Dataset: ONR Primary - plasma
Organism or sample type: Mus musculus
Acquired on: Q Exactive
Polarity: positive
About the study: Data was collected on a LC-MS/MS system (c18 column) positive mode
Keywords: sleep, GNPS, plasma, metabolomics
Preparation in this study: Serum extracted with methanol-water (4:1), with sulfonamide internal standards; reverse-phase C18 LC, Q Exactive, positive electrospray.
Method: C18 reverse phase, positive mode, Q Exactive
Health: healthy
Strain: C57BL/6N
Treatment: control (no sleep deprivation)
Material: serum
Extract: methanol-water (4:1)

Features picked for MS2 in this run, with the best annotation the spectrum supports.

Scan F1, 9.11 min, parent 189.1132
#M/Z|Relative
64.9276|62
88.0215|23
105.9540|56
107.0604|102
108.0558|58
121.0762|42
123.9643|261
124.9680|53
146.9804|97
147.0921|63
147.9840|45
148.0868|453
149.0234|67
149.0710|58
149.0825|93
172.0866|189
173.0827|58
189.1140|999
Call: Composition C10H13N4+; not identified further. May be an in-source fragment. (p = 1.00).
Peak formulas, by exact mass: 107.0604 = C6H7N2+ (loss of C4H6N2) | 108.0558 = C5H6N3+ (loss of C5H7N) | 121.0762 = C7H9N2+ (loss of C3H4N2) | 147.0921 = C9H11N2+ (loss of CH2N2) | 148.0868 = C8H10N3+ (loss of C2H3N) | 149.0825 = C7H9N4+ (loss of C3H4) | 172.0866 = C10H10N3+ (loss of NH3) | 173.0827 = C9H9N4+ (loss of CH4) | 189.1140 = C10H13N4+ precursor

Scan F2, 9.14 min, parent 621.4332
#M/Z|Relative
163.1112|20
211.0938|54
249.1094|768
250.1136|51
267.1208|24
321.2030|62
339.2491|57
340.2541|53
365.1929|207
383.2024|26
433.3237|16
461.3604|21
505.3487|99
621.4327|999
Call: Likely formula C34H62O8 ([M+Na]+, ion C34H62NaO8+). (p = 0.96).
Peak formulas, by exact mass: 211.0938 = C9H16NaO4+ | 249.1094 = C12H18NaO4+ | 321.2030 = C17H30NaO4+ | 365.1929 = C18H30NaO6+ | 505.3487 = C28H50NaO6+ | 621.4327 = C34H62NaO8+ precursor

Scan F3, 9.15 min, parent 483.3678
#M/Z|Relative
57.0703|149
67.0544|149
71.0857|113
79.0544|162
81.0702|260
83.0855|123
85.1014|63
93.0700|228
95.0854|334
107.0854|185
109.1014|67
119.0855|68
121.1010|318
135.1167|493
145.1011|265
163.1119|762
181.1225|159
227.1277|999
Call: Likely formula C28H50O6 ([M+H]+, ion C28H51O6+). (p = 0.95).
Peak formulas, by exact mass: 57.0703 = C4H9+ | 67.0544 = C5H7+ | 71.0857 = C5H11+ | 79.0544 = C6H7+ | 81.0702 = C6H9+ | 83.0855 = C6H11+ | 85.1014 = C6H13+ | 93.0700 = C7H9+ | 95.0854 = C7H11+ | 107.0854 = C8H11+ | 109.1014 = C8H13+ | 119.0855 = C9H11+ | 121.1010 = C9H13+ | 135.1167 = C10H15+ | 145.1011 = C11H13+ | 163.1119 = C11H15O+ | 181.1225 = C11H17O2+ | 227.1277 = C12H19O4+

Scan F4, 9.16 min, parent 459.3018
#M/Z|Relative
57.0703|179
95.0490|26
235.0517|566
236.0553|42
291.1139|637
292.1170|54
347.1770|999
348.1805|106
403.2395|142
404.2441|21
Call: Likely formula C28H43O3P ([M+H]+, ion C28H44O3P+). Likely class: Benzene and substituted derivatives. (p = 0.91).
Peak formulas, by exact mass: 57.0703 = C4H9+ | 235.0517 = C12H12O3P+ | 291.1139 = C16H20O3P+ | 347.1770 = C20H28O3P+ | 403.2395 = C24H36O3P+ (loss of C4H8)
Chance of each structure for C28H43O3P [M+H]+: bis(2,4-ditert-butylphenyl) hydrogen phosphite, CC(C)(C)c1ccc(OP(O)Oc2ccc(C(C)(C)C)cc2C(C)(C)C)c(C(C)(C)C)c1: 0.31 | bis(3,5-ditert-butylphenyl) hydrogen phosphite, CC(C)(C)c1cc(OP(O)Oc2cc(C(C)(C)C)cc(C(C)(C)C)c2)cc(C(C)(C)C)c1: 0.03 | bis(3,4-ditert-butylphenyl) hydrogen phosphite, CC(C)(C)c1ccc(OP(O)Oc2ccc(C(C)(C)C)c(C(C)(C)C)c2)cc1C(C)(C)C: 0.03 | other: 0.63

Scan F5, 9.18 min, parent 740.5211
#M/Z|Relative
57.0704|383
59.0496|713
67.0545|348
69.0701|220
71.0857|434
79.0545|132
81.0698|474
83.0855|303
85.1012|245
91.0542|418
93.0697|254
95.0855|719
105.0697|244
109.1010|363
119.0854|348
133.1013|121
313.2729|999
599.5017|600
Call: Lipid: PE 36:4 (C41H74NO8P, [M+H]+).
Peak formulas, by exact mass: 57.0704 = C4H9+ | 59.0496 = C3H7O+ | 67.0545 = C5H7+ | 69.0701 = C5H9+ | 71.0857 = C5H11+ | 79.0545 = C6H7+ | 81.0698 = C6H9+ | 83.0855 = C6H11+ | 85.1012 = C6H13+ | 91.0542 = C7H7+ | 93.0697 = C7H9+ | 95.0855 = C7H11+ | 105.0697 = C8H9+ | 109.1010 = C8H13+ | 119.0854 = C9H11+ | 133.1013 = C10H13+ | 313.2729 = C19H37O3+ | 599.5017 = C39H67O4+

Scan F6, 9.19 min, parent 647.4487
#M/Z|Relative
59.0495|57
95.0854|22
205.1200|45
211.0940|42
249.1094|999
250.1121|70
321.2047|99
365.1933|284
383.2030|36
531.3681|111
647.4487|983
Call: Likely formula C36H64O8 ([M+Na]+, ion C36H64NaO8+). (p = 0.95).
Peak formulas, by exact mass: 59.0495 = C3H7O+ | 205.1200 = C11H18NaO2+ | 211.0940 = C9H16NaO4+ | 249.1094 = C12H18NaO4+ | 321.2047 = C17H30NaO4+ | 365.1933 = C18H30NaO6+ | 647.4487 = C36H64NaO8+ precursor

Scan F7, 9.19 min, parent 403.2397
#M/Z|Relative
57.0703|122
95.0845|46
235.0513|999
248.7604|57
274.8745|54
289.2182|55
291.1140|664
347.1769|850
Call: Likely formula C24H35O3P ([M+H]+, ion C24H36O3P+). Likely class: Benzene and substituted derivatives. (p = 0.97).
Peak formulas, by exact mass: 57.0703 = C4H9+ | 235.0513 = C12H12O3P+ | 291.1140 = C16H20O3P+ | 347.1769 = C20H28O3P+ (loss of C4H8)
Chance of each structure for C24H35O3P [M+H]+: CC(C)(C)c1ccc(OP(O)Oc2ccc(C(C)(C)C)cc2C(C)(C)C)cc1: 0.12 | CC(C)(C)c1ccc(OP(O)Oc2ccccc2C(C)(C)C)c(C(C)(C)C)c1: 0.09 | CCCCOP(Oc1ccc(C(C)(C)C)cc1)Oc1ccc(C(C)(C)C)cc1 (in silico): 0.04 | other: 0.75

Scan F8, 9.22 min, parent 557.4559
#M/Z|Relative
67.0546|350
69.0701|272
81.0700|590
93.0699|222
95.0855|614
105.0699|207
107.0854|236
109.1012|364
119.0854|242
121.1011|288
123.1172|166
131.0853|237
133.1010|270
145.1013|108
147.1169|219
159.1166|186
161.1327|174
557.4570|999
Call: Composition C36H61O4+; not identified further. Likely class: Fatty Acyls. (p = 1.00).
Peak formulas, by exact mass: 67.0546 = C5H7+ | 69.0701 = C5H9+ | 81.0700 = C6H9+ | 93.0699 = C7H9+ | 95.0855 = C7H11+ | 105.0699 = C8H9+ | 107.0854 = C8H11+ | 109.1012 = C8H13+ | 119.0854 = C9H11+ | 121.1011 = C9H13+ | 123.1172 = C9H15+ | 131.0853 = C10H11+ | 133.1010 = C10H13+ | 145.1013 = C11H13+ | 147.1169 = C11H15+ | 159.1166 = C12H15+ | 161.1327 = C12H17+ | 557.4570 = C36H61O4+ precursor

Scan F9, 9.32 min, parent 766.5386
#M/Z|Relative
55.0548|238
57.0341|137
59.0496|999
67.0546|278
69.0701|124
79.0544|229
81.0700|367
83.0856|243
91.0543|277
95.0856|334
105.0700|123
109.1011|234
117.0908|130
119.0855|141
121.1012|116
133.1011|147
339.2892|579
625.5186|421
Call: Fragments are those of a phosphatidylethanolamine. Mass fits PE 38:5, C43H76NO8P, as [M+H]+.
Peak formulas, by exact mass: 55.0548 = C4H7+ | 57.0341 = C3H5O+ | 59.0496 = C3H7O+ | 67.0546 = C5H7+ | 69.0701 = C5H9+ | 79.0544 = C6H7+ | 81.0700 = C6H9+ | 83.0856 = C6H11+ | 91.0543 = C7H7+ | 95.0856 = C7H11+ | 105.0700 = C8H9+ | 109.1011 = C8H13+ | 117.0908 = C6H13O2+ | 119.0855 = C9H11+ | 121.1012 = C9H13+ | 133.1011 = C10H13+ | 339.2892 = C21H39O3+ | 625.5186 = C41H69O4+

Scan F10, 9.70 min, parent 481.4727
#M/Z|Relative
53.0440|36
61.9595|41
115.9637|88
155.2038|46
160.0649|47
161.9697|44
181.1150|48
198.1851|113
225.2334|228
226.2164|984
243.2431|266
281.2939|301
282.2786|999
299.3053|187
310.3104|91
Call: Likely formula C30H60N2O2 ([M+H]+, ion C30H61N2O2+). (p = 0.95).
Peak formulas, by exact mass: 198.1851 = C12H24NO+ | 225.2334 = C14H29N2+ | 226.2164 = C14H28NO+ | 243.2431 = C14H31N2O+ | 282.2786 = C18H36NO+ | 299.3053 = C18H39N2O+ | 310.3104 = C20H40NO+
Chance of each structure for C30H60N2O2 [M+H]+: CCCCCCCCCCCCCCCC(=O)NCCNC(=O)CCCCCCCCCCC (in silico): 0.18 | other: 0.82

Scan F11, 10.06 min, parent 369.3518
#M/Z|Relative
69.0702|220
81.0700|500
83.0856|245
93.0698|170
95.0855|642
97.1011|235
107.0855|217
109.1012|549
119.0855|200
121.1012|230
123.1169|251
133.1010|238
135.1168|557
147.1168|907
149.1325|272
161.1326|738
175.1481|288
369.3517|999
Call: Composition C27H45+; not identified further. (p = 1.00).
Peak formulas, by exact mass: 69.0702 = C5H9+ | 81.0700 = C6H9+ | 83.0856 = C6H11+ | 93.0698 = C7H9+ | 95.0855 = C7H11+ | 97.1011 = C7H13+ | 107.0855 = C8H11+ | 109.1012 = C8H13+ | 119.0855 = C9H11+ | 121.1012 = C9H13+ | 123.1169 = C9H15+ | 133.1010 = C10H13+ | 135.1168 = C10H15+ | 147.1168 = C11H15+ | 149.1325 = C11H17+ | 161.1326 = C12H17+ | 175.1481 = C13H19+ | 369.3517 = C27H45+ precursor

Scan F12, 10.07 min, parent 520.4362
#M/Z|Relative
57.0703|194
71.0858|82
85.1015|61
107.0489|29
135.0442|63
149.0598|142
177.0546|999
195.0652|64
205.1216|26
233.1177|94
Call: Likely formula C32H54O4 ([M+NH4]+, ion C32H58NO4+). (p = 0.97).
Peak formulas, by exact mass: 57.0703 = C4H9+ | 71.0858 = C5H11+ | 85.1015 = C6H13+ | 135.0442 = C8H7O2+ | 149.0598 = C9H9O2+ | 177.0546 = C10H9O3+ | 195.0652 = C10H11O4+ | 233.1177 = C14H17O3+

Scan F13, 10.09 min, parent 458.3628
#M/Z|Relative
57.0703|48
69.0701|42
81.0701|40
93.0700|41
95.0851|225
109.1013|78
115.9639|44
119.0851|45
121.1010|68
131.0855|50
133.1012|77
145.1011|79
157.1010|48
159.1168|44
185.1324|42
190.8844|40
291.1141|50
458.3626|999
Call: Composition C29H48NO3+; not identified further. (p = 0.99).
Peak formulas, by exact mass: 57.0703 = C4H9+ | 69.0701 = C5H9+ | 81.0701 = C6H9+ | 93.0700 = C7H9+ | 95.0851 = C7H11+ | 109.1013 = C8H13+ | 119.0851 = C9H11+ | 121.1010 = C9H13+ | 131.0855 = C10H11+ | 133.1012 = C10H13+ | 145.1011 = C11H13+ | 157.1010 = C12H13+ | 159.1168 = C12H15+ | 185.1324 = C14H17+ | 458.3626 = C29H48NO3+ precursor

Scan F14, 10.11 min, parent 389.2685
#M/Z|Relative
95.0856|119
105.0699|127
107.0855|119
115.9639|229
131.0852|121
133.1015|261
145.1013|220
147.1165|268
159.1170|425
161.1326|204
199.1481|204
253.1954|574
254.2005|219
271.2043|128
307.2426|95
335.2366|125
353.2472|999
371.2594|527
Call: Composition C24H37O4+; not identified further. Likely class: Steroids and steroid derivatives. (p = 1.00).
Peak formulas, by exact mass: 95.0856 = C7H11+ | 105.0699 = C8H9+ | 107.0855 = C8H11+ | 131.0852 = C10H11+ | 133.1015 = C10H13+ | 145.1013 = C11H13+ | 147.1165 = C11H15+ | 159.1170 = C12H15+ | 161.1326 = C12H17+ | 199.1481 = C15H19+ | 253.1954 = C19H25+ | 307.2426 = C23H31+ (loss of CH6O4) | 335.2366 = C24H31O+ (loss of 3 H2O) | 353.2472 = C24H33O2+ (loss of 2 H2O) | 371.2594 = C24H35O3+ (loss of H2O)

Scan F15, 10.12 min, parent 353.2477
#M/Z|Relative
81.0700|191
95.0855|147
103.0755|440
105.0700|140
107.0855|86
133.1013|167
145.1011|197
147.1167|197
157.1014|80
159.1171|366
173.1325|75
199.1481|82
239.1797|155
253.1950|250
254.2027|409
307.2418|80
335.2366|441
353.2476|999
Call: Composition C24H33O2+; not identified further. Likely class: Steroids and steroid derivatives. (p = 0.99) May be an in-source fragment of F14.
Peak formulas, by exact mass: 81.0700 = C6H9+ | 95.0855 = C7H11+ | 103.0755 = C5H11O2+ | 105.0700 = C8H9+ | 107.0855 = C8H11+ | 133.1013 = C10H13+ | 145.1011 = C11H13+ | 147.1167 = C11H15+ | 157.1014 = C12H13+ | 159.1171 = C12H15+ | 173.1325 = C13H17+ | 199.1481 = C15H19+ | 239.1797 = C18H23+ | 253.1950 = C19H25+ | 254.2027 = C19H26+• | 307.2418 = C23H31+ (loss of CH2O2) | 335.2366 = C24H31O+ (loss of H2O) | 353.2476 = C24H33O2+ precursor

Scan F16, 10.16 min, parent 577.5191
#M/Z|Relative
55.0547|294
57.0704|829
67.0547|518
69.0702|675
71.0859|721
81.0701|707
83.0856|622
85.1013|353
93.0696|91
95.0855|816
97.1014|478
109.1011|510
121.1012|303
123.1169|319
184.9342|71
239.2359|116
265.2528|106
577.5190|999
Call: Ion formula probably C37H69O4+.
Peak formulas, by exact mass: 55.0547 = C4H7+ | 57.0704 = C4H9+ | 67.0547 = C5H7+ | 69.0702 = C5H9+ | 71.0859 = C5H11+ | 81.0701 = C6H9+ | 83.0856 = C6H11+ | 85.1013 = C6H13+ | 93.0696 = C7H9+ | 95.0855 = C7H11+ | 97.1014 = C7H13+ | 109.1011 = C8H13+ | 121.1012 = C9H13+ | 123.1169 = C9H15+ | 239.2359 = C16H31O+ | 265.2528 = C18H33O+ | 577.5190 = C37H69O4+ precursor

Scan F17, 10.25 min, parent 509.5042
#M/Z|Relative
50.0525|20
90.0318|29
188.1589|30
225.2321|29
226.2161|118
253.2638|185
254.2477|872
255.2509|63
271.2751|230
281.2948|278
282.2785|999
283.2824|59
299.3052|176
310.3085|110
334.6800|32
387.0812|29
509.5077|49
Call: Likely formula C32H64N2O2 ([M+H]+, ion C32H65N2O2+). Likely class: Fatty Acyls. (p = 0.95).
Peak formulas, by exact mass: 226.2161 = C14H28NO+ | 253.2638 = C16H33N2+ | 254.2477 = C16H32NO+ | 271.2751 = C16H35N2O+ | 281.2948 = C18H37N2+ | 282.2785 = C18H36NO+ | 299.3052 = C18H39N2O+ | 509.5077 = C32H65N2O2+ precursor
Chance of each structure for C32H64N2O2 [M+H]+: N-[2-(tetradecanoylamino)ethyl]hexadecanamide, CCCCCCCCCCCCCCCC(=O)NCCNC(=O)CCCCCCCCCCCCC: 0.50 | other: 0.50

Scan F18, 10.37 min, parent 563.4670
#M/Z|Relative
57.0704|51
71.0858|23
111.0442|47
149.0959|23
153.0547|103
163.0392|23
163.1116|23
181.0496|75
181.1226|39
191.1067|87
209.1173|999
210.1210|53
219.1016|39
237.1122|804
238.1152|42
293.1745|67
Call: Composition C35H63O5+; not identified further. (p = 0.98).
Peak formulas, by exact mass: 57.0704 = C4H9+ | 111.0442 = C6H7O2+ | 153.0547 = C8H9O3+ | 181.0496 = C9H9O4+ | 191.1067 = C12H15O2+ | 209.1173 = C12H17O3+ | 237.1122 = C13H17O4+ | 293.1745 = C17H25O4+

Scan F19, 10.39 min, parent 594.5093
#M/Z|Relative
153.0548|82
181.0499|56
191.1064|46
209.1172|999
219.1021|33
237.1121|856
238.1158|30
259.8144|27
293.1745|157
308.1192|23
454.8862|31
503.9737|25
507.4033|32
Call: Best formula C36H64O5 as [M+NH4]+; not identified further.
Peak formulas, by exact mass: 153.0548 = C8H9O3+ | 181.0499 = C9H9O4+ | 191.1064 = C12H15O2+ | 209.1172 = C12H17O3+ | 237.1121 = C13H17O4+ | 293.1745 = C17H25O4+

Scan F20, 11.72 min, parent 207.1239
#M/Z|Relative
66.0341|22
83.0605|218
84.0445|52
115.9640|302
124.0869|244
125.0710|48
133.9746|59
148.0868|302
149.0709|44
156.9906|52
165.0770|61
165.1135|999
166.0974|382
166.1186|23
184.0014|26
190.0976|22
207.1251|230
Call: Composition C10H15N4O+; not identified further. (p = 0.95).
Peak formulas, by exact mass: 83.0605 = C4H7N2+ | 84.0445 = C4H6NO+ | 124.0869 = C6H10N3+ (loss of C4H5NO) | 125.0710 = C6H9N2O+ (loss of C4H6N2) | 148.0868 = C8H10N3+ (loss of C2H5NO) | 149.0709 = C8H9N2O+ (loss of C2H6N2) | 165.0770 = C7H9N4O+ (loss of C3H6) | 165.1135 = C8H13N4+ (loss of C2H2O) | 166.0974 = C8H12N3O+ (loss of C2H3N) | 207.1251 = C10H15N4O+ precursor

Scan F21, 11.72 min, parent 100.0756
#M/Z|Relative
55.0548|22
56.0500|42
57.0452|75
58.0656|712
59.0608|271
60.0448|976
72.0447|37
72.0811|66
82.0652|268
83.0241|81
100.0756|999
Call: Composition C5H10NO+; not identified further. (p = 1.00).
Peak formulas, by exact mass: 56.0500 = C3H6N+ (loss of C2H4O) | 58.0656 = C3H8N+ (loss of C2H2O) | 60.0448 = C2H6NO+ (loss of C3H4) | 72.0811 = C4H10N+ (loss of CO) | 82.0652 = C5H8N+ (loss of H2O) | 100.0756 = C5H10NO+ precursor

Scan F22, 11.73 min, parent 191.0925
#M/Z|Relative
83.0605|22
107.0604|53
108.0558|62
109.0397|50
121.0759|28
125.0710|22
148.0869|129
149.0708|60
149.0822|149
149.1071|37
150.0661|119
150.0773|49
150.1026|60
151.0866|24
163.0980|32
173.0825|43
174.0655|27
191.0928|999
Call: Composition C9H11N4O+; not identified further. (p = 0.99).
Peak formulas, by exact mass: 83.0605 = C4H7N2+ | 107.0604 = C6H7N2+ (loss of C3H4N2O) | 108.0558 = C5H6N3+ (loss of C4H5NO) | 109.0397 = C5H5N2O+ (loss of C4H6N2) | 121.0759 = C7H9N2+ (loss of C2H2N2O) | 125.0710 = C6H9N2O+ (loss of C3H2N2) | 148.0869 = C8H10N3+ (loss of HNCO) | 149.0708 = C8H9N2O+ (loss of CH2N2) | 149.0822 = C7H9N4+ (loss of C2H2O) | 150.0661 = C7H8N3O+ (loss of C2H3N) | 151.0866 = C8H11N2O+ (loss of CN2) | 163.0980 = C8H11N4+ (loss of CO) | 173.0825 = C9H9N4+ (loss of H2O) | 174.0655 = C9H8N3O+ (loss of NH3) | 191.0928 = C9H11N4O+ precursor

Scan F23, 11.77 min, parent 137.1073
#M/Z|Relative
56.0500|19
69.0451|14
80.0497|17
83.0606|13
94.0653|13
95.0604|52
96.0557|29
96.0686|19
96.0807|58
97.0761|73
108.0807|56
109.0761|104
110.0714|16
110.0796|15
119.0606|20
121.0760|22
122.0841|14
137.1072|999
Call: Composition C8H13N2+; not identified further. (p = 0.98).
Peak formulas, by exact mass: 56.0500 = C3H6N+ (loss of C5H7N) | 69.0451 = C3H5N2+ (loss of C5H8) | 80.0497 = C5H6N+ (loss of C3H7N) | 83.0606 = C4H7N2+ (loss of C4H6) | 94.0653 = C6H8N+ (loss of C2H5N) | 95.0604 = C5H7N2+ (loss of C3H6) | 96.0807 = C6H10N+ (loss of C2H3N) | 97.0761 = C5H9N2+ (loss of C3H4) | 108.0807 = C7H10N+ (loss of CH3N) | 109.0761 = C6H9N2+ (loss of C2H4) | 121.0760 = C7H9N2+ (loss of CH4) | 122.0841 = C7H10N2+• | 137.1072 = C8H13N2+ precursor

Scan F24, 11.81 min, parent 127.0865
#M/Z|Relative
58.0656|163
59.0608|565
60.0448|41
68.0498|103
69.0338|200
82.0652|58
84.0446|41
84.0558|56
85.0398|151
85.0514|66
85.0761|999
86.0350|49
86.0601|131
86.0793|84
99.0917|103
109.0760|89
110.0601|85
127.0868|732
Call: Composition C6H11N2O+; not identified further. (p = 1.00).
Peak formulas, by exact mass: 58.0656 = C3H8N+ (loss of C3H3NO) | 59.0608 = C2H7N2+ (loss of C4H4O) | 60.0448 = C2H6NO+ (loss of C4H5N) | 68.0498 = C4H6N+ (loss of C2H5NO) | 69.0338 = C4H5O+ (loss of C2H6N2) | 82.0652 = C5H8N+ (loss of CH3NO) | 84.0446 = C4H6NO+ (loss of C2H5N) | 85.0398 = C3H5N2O+ (loss of C3H6) | 85.0761 = C4H9N2+ (loss of C2H2O) | 86.0601 = C4H8NO+ (loss of C2H3N) | 99.0917 = C5H11N2+ (loss of CO) | 109.0760 = C6H9N2+ (loss of H2O) | 110.0601 = C6H8NO+ (loss of NH3) | 127.0868 = C6H11N2O+ precursor
